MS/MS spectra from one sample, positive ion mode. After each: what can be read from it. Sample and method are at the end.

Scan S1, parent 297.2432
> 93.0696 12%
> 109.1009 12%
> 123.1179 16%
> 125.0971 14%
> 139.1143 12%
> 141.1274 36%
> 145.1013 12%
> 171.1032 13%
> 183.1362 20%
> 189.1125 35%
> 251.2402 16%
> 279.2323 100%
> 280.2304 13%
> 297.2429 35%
Composition C18H33O3+; not identified further. Confidence 1.00. tR 346 s.
Assigned peaks: 93.0696: C7H9+ | 109.1009: C8H13+ | 123.1179: C9H15+ | 125.0971: C8H13O+ | 141.1274: C9H17O+ | 145.1013: C11H13+ | 279.2323: C18H31O2+ (H2O lost) | 297.2429: C18H33O3+ precursor

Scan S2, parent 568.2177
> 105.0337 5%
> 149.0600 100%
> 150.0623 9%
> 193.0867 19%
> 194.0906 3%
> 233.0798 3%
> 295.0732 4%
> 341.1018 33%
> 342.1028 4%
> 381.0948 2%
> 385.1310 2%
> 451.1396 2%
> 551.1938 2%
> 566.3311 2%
Likely formula C30H30O10 ([M+NH4]+, ion C30H34NO10+). Class: Benzene and substituted derivatives. Confidence 0.99. tR 353 s.
Assigned peaks: 105.0337: C7H5O+ | 149.0600: C9H9O2+ | 193.0867: C11H13O3+ | 341.1018: C19H17O6+
Candidates for C30H30O10 [M+NH4]+, with the chance of each: O=C(OCCOCCOC(=O)c1ccccc1C(=O)OCCOCCOC(=O)c1ccccc1)c1ccccc1 (in silico) 0.15 | O=C(OCCOCCOC(=O)c1ccc(C(=O)OCCOCCOC(=O)c2ccccc2)cc1)c1ccccc1 (in silico) 0.06 | not listed 0.79

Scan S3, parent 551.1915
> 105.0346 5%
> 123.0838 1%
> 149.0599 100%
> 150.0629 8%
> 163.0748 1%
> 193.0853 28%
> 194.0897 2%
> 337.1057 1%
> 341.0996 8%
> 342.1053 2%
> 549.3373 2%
Likely formula C30H30O10 ([M+H]+, ion C30H31O10+). Confidence 0.98. tR 353 s.
Assigned peaks: 149.0599: C9H9O2+ | 193.0853: C11H13O3+
Candidates for C30H30O10 [M+H]+, with the chance of each: O=C(OCCOCCOC(=O)c1ccccc1C(=O)OCCOCCOC(=O)c1ccccc1)c1ccccc1 (in silico) 0.22 | not listed 0.78

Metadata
Organism or sample type: Homo sapiens
Instrument: maXis
Sample metadata: material: feces
Title: Danone fermentation study
Keywords: fecal, fermentation, fermented foods
Accession: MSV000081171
